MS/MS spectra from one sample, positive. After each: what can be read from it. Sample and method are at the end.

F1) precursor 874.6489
strong (over 25%): m/z 184.0738 689.6425 [C45H85O4+] 690.6412
weak (up to 25%): m/z 109.0991 135.1198 170.1606 183.1704 185.0773 264.2827 265.0459 [C9H14O7P+] 265.2538 [C18H33O+] 284.0973 313.2119 [C14H34O5P+] 341.2376 352.2850 [C21H38NO3+] 361.1801 [C24H25O3+] 423.1613 425.4045 426.4101 [C30H52N+] 438.3982 449.1875 475.1407 523.1603 539.2864 546.4697 [C31H64NO6+] 556.6512 562.0717 578.6818 606.5477 687.6282 [C45H83O4+] 688.6101 691.6563 [C45H87O4+] 694.5986 704.8676 729.7712 837.1622
Result: PS 42:1, C48H92NO10P, [M+H]+; phosphatidylserine by its class-specific fragments. Observed at 9.3 min.

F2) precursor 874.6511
strong (over 25%): m/z 184.0748 689.6403 [C45H85O4+] 690.6467
weak (up to 25%): m/z 98.0160 110.1106 111.1120 112.1179 121.1016 [C9H13+] 122.0001 [C2H5NO3P+] 139.1234 141.1659 151.1470 [C11H19+] 155.0107 [C3H8O5P+] 185.0757 222.2216 [C15H28N+] 231.0912 265.1562 265.2499 [C18H33O+] 327.0966 [C15H20O6P+] 331.3416 352.2833 [C21H38NO3+] 353.2929 425.4026 440.3971 464.7436 504.7621 525.3181 [C25H50O9P+] 546.9955 579.0268 594.4000 605.5496 [C39H73O4+] 609.2189 687.6227 687.7118 691.6440 767.6462
Result: [M+H]+ of PS 42:1, C48H92NO10P (rule-based lipid annotation). Observed at 9.9 min.

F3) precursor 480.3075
strong (over 25%): m/z 339.2871 [C21H39O3+] 340.2928
weak (up to 25%): m/z 95.0843 [C7H11+] 97.9963 106.0336 107.0842 [C8H11+] 123.8447 149.1312 [C11H17+] 160.0047 162.0377 164.9173 165.1650 189.1341 210.8673 245.9850 247.2427 [C18H31+] 258.9107 293.0624 306.9781 309.1866 311.1925 312.0522 327.1700 333.9916 334.9444 339.0455 339.2249 341.2892 342.8737 351.8761 359.2562 368.1989 369.9900 420.0026 437.2531 437.7437
Result: Level 3: LPE 18:1 | C23H46NO7P | [M+H]+. Observed at 6.0 min.

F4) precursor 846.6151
strong (over 25%): m/z 184.0738 185.0760 661.6108 [C43H81O4+] 662.6193 [C39H85NO4P+]
weak (up to 25%): m/z 95.0884 104.1061 109.1033 123.1180 125.1355 147.0476 155.1071 [C9H15O2+] 166.9452 181.1611 204.7953 250.8946 293.2088 [C18H29O3+] 345.2409 [C22H33O3+] 352.2844 [C21H38NO3+] 352.7941 353.2871 354.2330 361.9968 388.7466 428.2924 456.3613 564.3506 581.5598 [C41H73O+] 600.5023 618.5714 659.6042 662.7032 663.6179 663.6963 703.6464 [C42H87O7+] 705.6653 844.4368
Result: [M+H]+ of PS 40:1, C46H88NO10P (rule-based lipid annotation). Observed at 11.0 min.

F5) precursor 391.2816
strong (over 25%): m/z 149.0231 [C8H5O3+]
weak (up to 25%): m/z 72.9443 85.8882 91.0536 [C7H7+] 109.0203 109.0598 111.0450 [C6H7O2+] 120.9660 121.0316 129.9031 134.0925 139.9429 142.9975 150.0276 151.0200 151.0739 [C9H11O2+] 152.0207 156.9819 158.9957 167.0316 169.0037 176.9930 181.1211 184.8911 190.1169 231.0066 235.8945 251.0773 264.2669 289.8117 310.8808 322.2757 323.2542 331.9570 377.2827 391.2853 [precursor]
Result: C24H39O4+; most likely C24H38O4 as [M+H]+. No structure assigned. Likely class: Benzene and substituted derivatives. Estimated probability 0.90. Observed at 11.2 min.

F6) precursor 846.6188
strong (over 25%): m/z 184.0732 339.2871 [C21H39O3+] 661.6097 [C43H81O4+] 662.6127
weak (up to 25%): m/z 70.0550 95.0823 106.0459 107.9685 111.0805 [C7H11O+] 135.1175 [C10H15+] 155.0056 185.1072 186.0740 [C8H12NO4+] 196.0399 204.0818 [C15H10N+] 221.2181 258.8211 265.2472 273.1454 282.8358 338.9943 343.1241 352.2838 [C21H38NO3+] 407.3367 [C22H47O6+] 431.1891 432.1720 485.1281 567.2204 572.7870 606.5720 611.9987 660.5991 [C39H83NO4P+] 663.6208 684.6290 [C45H82NO3+] 704.6763 730.6956
Result: [M+H]+ of PS 40:1, C46H88NO10P (rule-based lipid annotation). Only the total of carbons and double bonds is known. Observed at 10.4 min.

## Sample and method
Mass spectrometer: maXis
Sample: run type: blank; method: organic extract, maXis
Project: Human dataset
